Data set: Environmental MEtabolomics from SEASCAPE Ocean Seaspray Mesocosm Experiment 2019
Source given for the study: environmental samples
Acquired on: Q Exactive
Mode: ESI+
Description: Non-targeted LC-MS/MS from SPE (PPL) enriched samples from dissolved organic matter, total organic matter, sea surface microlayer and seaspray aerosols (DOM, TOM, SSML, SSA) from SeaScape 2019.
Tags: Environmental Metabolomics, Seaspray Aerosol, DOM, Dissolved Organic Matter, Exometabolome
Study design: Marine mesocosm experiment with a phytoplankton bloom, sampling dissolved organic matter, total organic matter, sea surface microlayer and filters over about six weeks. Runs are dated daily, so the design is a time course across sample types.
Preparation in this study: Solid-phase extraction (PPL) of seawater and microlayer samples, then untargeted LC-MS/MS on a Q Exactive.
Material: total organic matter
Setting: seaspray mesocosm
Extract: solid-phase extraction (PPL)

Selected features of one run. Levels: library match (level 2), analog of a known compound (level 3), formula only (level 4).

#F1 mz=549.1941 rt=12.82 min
# vs [> 50 %]
463.1202 [C20H24NaO11+ (C5H10O lost)], 227.0528 [C8H12NaO6+]
# s [15–50 %]
461.1443 [C23H25O10+ (C2H9NaO2 lost)], 363.1450
# m [4–15 %]
491.1636, 325.1281 [C16H21O7+], 297.0965 [C14H17O7+], 246.0615, 178.0502, 129.0530 [C4H10NaO3+]
Annotation: C25H34NaO12+; most likely C25H34O12 as [M+Na]+. No structure assigned.

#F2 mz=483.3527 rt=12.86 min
# vs [> 50 %]
59.0489 [C3H7O+]
# s [15–50 %]
117.0908 [C6H13O2+]
# m [4–15 %]
115.0751 [C6H11O2+], 57.0333 [C3H5O+]
# w [≤ 4 %]
175.1320 [C9H19O3+], 149.0225, 135.1011, 99.0801 [C6H11O+]
Annotation: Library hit: PPG (8); C24H50O9; [M+H]+; CC(O)COC(C)COC(C)COC(C)COC(C)COC(C)COC(C)COC(C)CO.

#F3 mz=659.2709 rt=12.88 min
# vs [> 50 %]
225.1024 [C14H13N2O+], 132.0444 [C8H6NO+], 106.0650 [C7H8N+]
# s [15–50 %]
150.0551 [C8H8NO2+]
# m [4–15 %]
475.1788, 224.0920 [C11H14NO4+], 93.0544 [C3H9O3+], 75.0440 [C3H7O2+]
# w [≤ 4 %]
325.1202, 299.1397
Annotation: C35H39N4O9+; most likely C35H38N4O9 as [M+H]+. No structure assigned. Class: Benzene and substituted derivatives.
Possible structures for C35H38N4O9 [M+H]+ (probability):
- O=C(Nc1ccc(Cc2ccc(NC(=O)OCC(O)CO)cc2)cc1)Nc1ccc(Cc2ccc(NC(=O)OCC(O)CO)cc2)cc1 (in silico), p=20%
- something else, p=80%

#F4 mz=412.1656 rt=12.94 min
# vs [> 50 %]
278.1290 [C17H16N3O+]
# s [15–50 %]
412.1658 [C25H22N3O3+ (precursor)], 107.0490 [C7H7O+ hydroxybenzyl]
# m [4–15 %]
288.1134 [C18H14N3O+], 261.1023 [C17H13N2O+ (piece *c1ncc(-c2ccc(O)cc2)nc1Cc1ccccc1)], 200.0820 [C11H10N3O+]
# w [≤ 4 %]
394.1560 [C25H20N3O2+ (H2O lost)], 91.0540 [C7H7+ benzyl/tropylium]
Annotation: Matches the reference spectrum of Coelenteramide. Formula C25H21N3O3, ion [M+H]+, structure OC(Cc1ccc(O)cc1)=Nc1ncc(-c2ccc(O)cc2)nc1Cc1ccccc1. (Benzenoids > Benzene and substituted derivatives)

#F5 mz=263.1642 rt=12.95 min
# vs [> 50 %]
263.1641 [C16H23O3+ (precursor)]
# s [15–50 %]
207.1015 [C12H15O3+ (C4H8 lost)]
# m [4–15 %]
245.1537 [C16H21O2+ (H2O lost)], 203.1431 [C14H19O+ (C2H4O2 lost)], 189.0911 [C12H13O2+ (C4H10O lost)], 185.1326 [C14H17+ (C2H6O3 lost)], 161.0962 [C11H13O+], 159.1169 [C12H15+], 147.0804 [C10H11O+], 119.0855 [C9H11+]
Annotation: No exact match. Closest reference: Terrecyclic Acid, C=C1C(=O)CC2C3CCC(C(=O)O)C12CC3(C)C ([M+H]+ 249.1485), shifted by +14.0157 (+CH2). Formula C16H22O3, [M+H]+. Treat the relationship as a lead only.

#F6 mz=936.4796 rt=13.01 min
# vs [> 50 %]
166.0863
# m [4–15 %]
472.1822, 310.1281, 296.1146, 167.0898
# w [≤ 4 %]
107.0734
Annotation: Not annotated.

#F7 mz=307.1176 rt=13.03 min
# vs [> 50 %]
267.0863 [C13H15O6+ (C3H4 lost)], 249.0757 [C13H13O5+ (C3H6O lost)]
# s [15–50 %]
307.1176 [C16H19O6+ (precursor)], 189.0546 [C11H9O3+], 149.0233 [C8H5O3+]
# w [≤ 4 %]
221.0810
Annotation: Best ion formula, uncertain: C16H19O6+.

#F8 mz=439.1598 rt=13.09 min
# vs [> 50 %]
377.1231 [C19H21O8+ (C2H6O2 lost)], 193.0495 [C10H9O4+], 149.0233 [C8H5O3+]
# s [15–50 %]
255.0863 [C12H15O6+], 185.0808 [C9H13O4+], 69.0697 [C5H9+]
# m [4–15 %]
235.0966 [C13H15O4+], 217.0861 [C13H13O3+], 133.0283 [C8H5O2+], 99.0075 [C4H3O3+]
Annotation: The ion is C21H27O10+.

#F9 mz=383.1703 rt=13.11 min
# vs [> 50 %]
307.1178 [C16H19O6+ (C3H8O2 lost)], 293.1386 [C16H21O5+ (C3H6O3 lost)], 253.1072 [C13H17O5+], 249.0759 [C13H13O5+], 207.0653 [C11H11O4+], 149.0234 [C8H5O3+]
# s [15–50 %]
267.0864 [C13H15O6+], 189.0547 [C11H9O3+]
# m [4–15 %]
167.0336 [C8H7O4+], 59.0489 [C3H7O+]
Annotation: C19H27O8+; most likely C19H26O8 as [M+H]+. No structure assigned.

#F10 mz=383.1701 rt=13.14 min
# vs [> 50 %]
307.1181 [C16H19O6+ (C3H8O2 lost)], 253.1071 [C13H17O5+], 249.0759 [C13H13O5+], 207.0653 [C11H11O4+], 149.0234 [C8H5O3+]
# s [15–50 %]
293.1384 [C16H21O5+ (C3H6O3 lost)], 267.0865 [C13H15O6+], 189.0548 [C11H9O3+]
# m [4–15 %]
167.0334 [C8H7O4+], 59.0490 [C3H7O+]
Annotation: C19H27O8+; most likely C19H26O8 as [M+H]+. No structure assigned. Class: Benzene and substituted derivatives.

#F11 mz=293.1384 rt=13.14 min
# vs [> 50 %]
253.1071 [C13H17O5+ (C3H4 lost)]
# s [15–50 %]
293.1383 [C16H21O5+ (precursor)], 189.0547 [C11H9O3+], 149.0234 [C8H5O3+]
# m [4–15 %]
167.0339 [C8H7O4+]
# w [≤ 4 %]
235.0965, 207.0652
Annotation: Best ion formula, uncertain: C16H21O5+.

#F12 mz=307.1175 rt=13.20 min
# vs [> 50 %]
249.0758 [C13H13O5+ (C3H6O lost)], 149.0234 [C8H5O3+]
# s [15–50 %]
307.1177 [C16H19O6+ (precursor)], 267.0864 [C13H15O6+ (C3H4 lost)], 189.0547 [C11H9O3+]
# m [4–15 %]
221.0809 [C12H13O4+ (C4H6O2 lost)]
Annotation: Best ion formula, uncertain: C16H19O6+.

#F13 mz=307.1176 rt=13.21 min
# vs [> 50 %]
267.0868 [C13H15O6+ (C3H4 lost)], 249.0761 [C13H13O5+ (C3H6O lost)], 149.0235 [C8H5O3+]
# s [15–50 %]
307.1181 [C16H19O6+ (precursor)], 189.0549 [C11H9O3+]
# m [4–15 %]
221.0811 [C12H13O4+ (C4H6O2 lost)]
Annotation: Best ion formula, uncertain: C16H19O6+.

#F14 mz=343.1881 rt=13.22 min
# vs [> 50 %]
143.0105 [C2H8O5P+], 98.9840 [H4O4P+], 57.0697 [C4H9+]
# s [15–50 %]
124.9998 [C2H6O4P+], 101.0960 [C6H13O+], 83.0854 [C6H11+], 55.0541 [C4H7+]
# m [4–15 %]
243.0987 [C8H20O6P+], 239.0717, 199.0733 [C6H16O5P+]
Annotation: C14H32O7P+; most likely C14H31O7P as [M+H]+. No structure assigned. Class: Organic phosphoric acids and derivatives.
Possible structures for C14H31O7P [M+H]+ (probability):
- bis(2-butoxyethyl) 2-hydroxyethyl phosphate, CCCCOCCOP(=O)(OCCO)OCCOCCCC, p=30%
- CCCCOCCOCCOP(=O)(O)OCCOCCCC (in silico), p=11%
- something else, p=59%

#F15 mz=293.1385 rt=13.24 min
# vs [> 50 %]
253.1072 [C13H17O5+ (C3H4 lost)]
# s [15–50 %]
293.1393 [C16H21O5+ (precursor)], 189.0547 [C11H9O3+], 149.0234 [C8H5O3+]
# m [4–15 %]
167.0339 [C8H7O4+]
# w [≤ 4 %]
235.0967, 207.0651
Annotation: Best ion formula, uncertain: C16H21O5+.

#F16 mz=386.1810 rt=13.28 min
# vs [> 50 %]
253.1072 [C13H17O5+], 163.0390 [C9H7O3+]
# s [15–50 %]
283.0814 [C13H15O7+], 279.1229 [C15H19O5+], 207.0652 [C11H11O4+], 193.0495 [C10H9O4+], 149.0234 [C8H5O3+], 117.0546 [C5H9O3+]
# m [4–15 %]
167.0334 [C8H7O4+], 150.0263
Annotation: C18H28NO8+; most likely C18H24O8 as [M+NH4]+. No structure assigned. Class: Benzene and substituted derivatives.

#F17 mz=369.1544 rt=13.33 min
# vs [> 50 %]
253.1072 [C13H17O5+], 163.0391 [C9H7O3+], 149.0235 [C8H5O3+]
# s [15–50 %]
293.7442, 283.0815 [C13H15O7+ (C5H10O lost)], 279.1230 [C15H19O5+ (C3H6O3 lost)], 207.0654 [C11H11O4+], 193.0497 [C10H9O4+], 117.0546 [C5H9O3+]
# m [4–15 %]
294.2456
Annotation: C18H25O8+; most likely C18H24O8 as [M+H]+. No structure assigned.

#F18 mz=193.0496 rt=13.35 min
# vs [> 50 %]
193.0500 [C10H9O4+ (precursor)], 149.0235 [C8H5O3+ (C2H4O lost)]
# m [4–15 %]
178.0783
# w [≤ 4 %]
175.0754, 165.1273, 151.0754, 147.1168, 147.0807, 133.1010
Annotation: The ion is C10H9O4+.
Possible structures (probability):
- 4-[(2-hydroxyethoxy)carbonyl]benzoic acid, O=C(O)c1ccc(C(=O)OCCO)cc1 as [M+H-H2O]+, p=14%
- 3,4-dihydro-2,5-benzodioxocine-1,6-dione, O=C1OCCOC(=O)c2ccccc21 as [M+H]+, p=9%
- 3,6-dioxabicyclo[6.3.1]dodeca-1(12),8,10-triene-2,7-dione, O=C1OCCOC(=O)c2cccc1c2 as [M+H]+, p=7%
- 3,6-dioxabicyclo[6.2.2]dodeca-1(10),8,11-triene-2,7-dione, O=C1OCCOC(=O)c2ccc1cc2 as [M+H]+, p=5%
- something else, p=65%

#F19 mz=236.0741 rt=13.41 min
# vs [> 50 %]
204.0479 [C11H10NOS+ (CH4O lost)]
# s [15–50 %]
176.0529 [C10H10NS+ (C2H4O2 lost)]
# m [4–15 %]
236.0747 [C12H14NO2S+ (precursor)]
Annotation: C12H14NO2S+; most likely C12H13NO2S as [M+H]+. No structure assigned.

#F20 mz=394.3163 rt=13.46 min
# vs [> 50 %]
157.1226 [C9H17O2+], 115.0753 [C6H11O2+], 57.0333 [C3H5O+]
# s [15–50 %]
117.0908 [C6H13O2+], 99.0803 [C6H11O+], 81.0695 [C6H9+], 59.0490 [C3H7O+]
# m [4–15 %]
384.0022, 368.7281, 97.0645 [C6H9O+]
Annotation: C20H44NO6+; most likely C20H40O6 as [M+NH4]+. No structure assigned. Class: Organooxygen compounds.
Possible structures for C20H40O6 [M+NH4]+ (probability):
- C=CCOCC(C)OCC(C)OCC(C)OCC(C)OCC(C)OCC (in silico), p=8%
- C=CCOC(C)COC(C)COC(C)COC(C)COC(C)COCC (in silico), p=4%
- something else, p=88%

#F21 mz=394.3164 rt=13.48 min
# vs [> 50 %]
157.1223 [C9H17O2+], 115.0752 [C6H11O2+], 99.0804 [C6H11O+], 57.0333 [C3H5O+]
# s [15–50 %]
117.0907 [C6H13O2+], 81.0695 [C6H9+], 59.0489 [C3H7O+]
# m [4–15 %]
149.0225, 101.0959 [C6H13O+], 97.0645 [C6H9O+]
Annotation: C20H44NO6+; most likely C20H40O6 as [M+NH4]+. No structure assigned. Class: Organooxygen compounds.
Possible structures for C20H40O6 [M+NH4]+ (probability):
- C=CCOCC(C)OCC(C)OCC(C)OCC(C)OCC(C)OCC (in silico), p=8%
- C=CCOC(C)COC(C)COC(C)COC(C)COC(C)COCC (in silico), p=4%
- something else, p=88%

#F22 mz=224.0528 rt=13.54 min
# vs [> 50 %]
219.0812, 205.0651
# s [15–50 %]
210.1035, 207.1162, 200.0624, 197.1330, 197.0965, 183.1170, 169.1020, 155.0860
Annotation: Not annotated.

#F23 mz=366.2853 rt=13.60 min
# vs [> 50 %]
157.1222 [C9H17O2+], 115.0751 [C6H11O2+], 57.0333 [C3H5O+]
# s [15–50 %]
99.0801 [C6H11O+], 81.0696 [C6H9+], 59.0489 [C3H7O+]
# m [4–15 %]
117.0908 [C6H13O2+], 101.0959 [C6H13O+], 97.0647 [C6H9O+], 75.0438 [C3H7O2+]
Annotation: C18H40NO6+; most likely C18H36O6 as [M+NH4]+. No structure assigned.
Possible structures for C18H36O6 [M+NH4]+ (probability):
- C=CCOCC(C)OCC(C)OCC(C)OCC(C)OCC(C)O, p=38%
- C=CCOC(C)COC(C)COC(C)COC(C)COC(C)CO, p=17%
- CC1COC(C)COC(C)COC(C)COC(C)COC(C)CO1, p=16%
- something else, p=29%

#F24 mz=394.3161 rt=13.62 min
# vs [> 50 %]
157.1224 [C9H17O2+], 57.0333 [C3H5O+]
# s [15–50 %]
117.0908 [C6H13O2+], 115.0753 [C6H11O2+], 99.0803 [C6H11O+], 81.0696 [C6H9+], 59.0490 [C3H7O+]
# m [4–15 %]
149.0242, 97.0652 [C6H9O+], 69.0700 [C5H9+]
Annotation: C20H44NO6+; most likely C20H40O6 as [M+NH4]+. No structure assigned.
Possible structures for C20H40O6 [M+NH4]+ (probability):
- C=CCOCC(C)OCC(C)OCC(C)OCC(C)OCC(C)OCC (in silico), p=8%
- C=CCOC(C)COC(C)COC(C)COC(C)COC(C)COCC (in silico), p=4%
- something else, p=88%

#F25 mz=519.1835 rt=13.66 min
# vs [> 50 %]
403.1001 [C18H20NaO9+], 255.0839 [C10H16NaO6+]
# s [15–50 %]
519.1835 [C24H32NaO11+ (precursor)], 447.2922, 353.1566 [C16H26NaO7+], 305.0993 [C14H18NaO6+], 157.0835 [C6H14NaO3+], 139.0002 [C4H4NaO4+]
# m [4–15 %]
237.0732 [C10H14NaO5+], 149.0232 [C8H5O3+]
Annotation: C24H32NaO11+; most likely C24H32O11 as [M+Na]+. No structure assigned. Class: Carboxylic acids and derivatives.

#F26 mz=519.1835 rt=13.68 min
# vs [> 50 %]
403.1002 [C18H20NaO9+], 255.0840 [C10H16NaO6+]
# s [15–50 %]
519.1844 [C24H32NaO11+ (precursor)], 447.2921, 353.1572 [C16H26NaO7+], 305.0995 [C14H18NaO6+], 157.0836 [C6H14NaO3+], 149.0234 [C8H5O3+], 139.0001 [C4H4NaO4+]
# m [4–15 %]
237.0735 [C10H14NaO5+]
Annotation: C24H32NaO11+; most likely C24H32O11 as [M+Na]+. No structure assigned. Class: Carboxylic acids and derivatives.

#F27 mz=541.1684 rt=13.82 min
# vs [> 50 %]
277.0685 [C12H14NaO6+]
# s [15–50 %]
375.1414 [C18H24NaO7+], 149.0239 [C8H5O3+], 129.0518 [C4H10NaO3+]
# m [4–15 %]
291.1377 [C20H19O2+], 285.0695, 193.0498 [C10H9O4+], 184.0738, 171.0059, 123.0804 [C8H11O+]
Annotation: C26H30NaO11+; most likely C26H30O11 as [M+Na]+. No structure assigned.

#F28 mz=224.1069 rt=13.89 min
# vs [> 50 %]
224.1068 [C15H14NO+ (precursor)], 206.0964 [C15H12N+ (H2O lost)]
# m [4–15 %]
196.0758 [C13H10NO+ (C2H4 lost)]
# w [≤ 4 %]
196.1118, 130.0651
Annotation: The ion is C15H14NO+.

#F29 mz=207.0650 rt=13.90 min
# vs [> 50 %]
149.0234 [C8H5O3+ (C3H6O lost)]
# m [4–15 %]
207.0654 [C11H11O4+ (precursor)]
Annotation: The ion is C11H11O4+.

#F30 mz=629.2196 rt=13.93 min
# vs [> 50 %]
375.1413 [C18H24NaO7+], 277.0681 [C12H14NaO6+]
# s [15–50 %]
513.1373 [C24H26NaO11+], 149.0230 [C8H5O3+]
# m [4–15 %]
193.0494 [C10H9O4+], 165.8884, 129.0517 [C4H10NaO3+], 53.9847, 53.0836, 50.0361
Annotation: C30H38NaO13+; most likely C30H38O13 as [M+Na]+. No structure assigned.

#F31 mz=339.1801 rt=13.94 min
# vs [> 50 %]
253.1071 [C13H17O5+ (C5H10O lost)], 167.0339 [C8H7O4+], 149.0233 [C8H5O3+]
# s [15–50 %]
185.0444 [C8H9O5+]
# m [4–15 %]
79.0539 [C6H7+], 69.0697 [C5H9+]
# w [≤ 4 %]
235.0967, 123.0440
Annotation: The ion is C18H27O6+. Class: Benzene and substituted derivatives.

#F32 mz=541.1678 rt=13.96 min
# vs [> 50 %]
541.1681 [C26H30NaO11+ (precursor)], 425.0841 [C20H18NaO9+]
# m [4–15 %]
426.0964, 419.1667, 375.1450, 255.1716 [C16H24NaO+], 193.0865 [C11H13O3+], 59.0488 [C3H7O+]
# w [≤ 4 %]
277.0685 [C12H14NaO6+], 149.0232 [C8H5O3+]
Annotation: C26H30NaO11+; most likely C26H30O11 as [M+Na]+. No structure assigned. Class: Carboxylic acids and derivatives.

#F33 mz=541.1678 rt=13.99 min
# vs [> 50 %]
541.1676 [C26H30NaO11+ (precursor)], 425.0840 [C20H18NaO9+]
# m [4–15 %]
426.0877, 375.1410 [C18H24NaO7+], 277.0671, 171.0050
# w [≤ 4 %]
305.1017, 193.0856, 149.0236 [C8H5O3+], 139.0730 [C6H12NaO2+]
Annotation: C26H30NaO11+; most likely C26H30O11 as [M+Na]+. No structure assigned. Class: Carboxylic acids and derivatives.

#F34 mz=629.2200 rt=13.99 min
# vs [> 50 %]
375.1415 [C18H24NaO7+], 277.0682 [C12H14NaO6+]
# s [15–50 %]
513.1370 [C24H26NaO11+]
# m [4–15 %]
514.1523, 376.1453, 278.0720
# w [≤ 4 %]
541.1853, 295.1175, 255.0856, 149.0226
Annotation: C30H38NaO13+; most likely C30H38O13 as [M+Na]+. No structure assigned.

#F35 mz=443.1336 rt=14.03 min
# vs [> 50 %]
149.0235 [C8H5O3+]
# s [15–50 %]
341.0659 [C18H13O7+], 189.0548 [C11H9O3+]
# m [4–15 %]
233.0810 [C13H13O4+], 193.0495 [C10H9O4+]
# w [≤ 4 %]
385.0906
Annotation: Best ion formula, uncertain: C23H23O9+.

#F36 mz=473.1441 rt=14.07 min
# vs [> 50 %]
429.1180 [C22H21O9+ (C2H4O lost)], 385.0919 [C20H17O8+ (C4H8O2 lost)], 341.0656 [C18H13O7+], 193.0496 [C10H9O4+], 149.0233 [C8H5O3+]
# s [15–50 %]
473.1441 [C24H25O10+ (precursor)], 359.0763 [C18H15O8+]
# m [4–15 %]
263.0911 [C14H15O5+], 219.0647 [C12H11O4+], 175.0389 [C10H7O3+]
Annotation: The ion is C24H25O10+. Class: Carboxylic acids and derivatives.

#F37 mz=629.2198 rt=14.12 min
# vs [> 50 %]
513.1362 [C24H26NaO11+]
# s [15–50 %]
375.1413 [C18H24NaO7+]
# m [4–15 %]
514.1390, 513.0400, 277.0684 [C12H14NaO6+]
# w [≤ 4 %]
541.1806, 376.1477, 305.1007, 171.0045
Annotation: C30H38NaO13+; most likely C30H38O13 as [M+Na]+. No structure assigned.

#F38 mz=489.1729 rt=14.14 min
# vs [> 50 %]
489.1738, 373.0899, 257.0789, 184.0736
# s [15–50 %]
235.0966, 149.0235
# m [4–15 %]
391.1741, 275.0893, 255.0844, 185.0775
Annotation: Unknown.
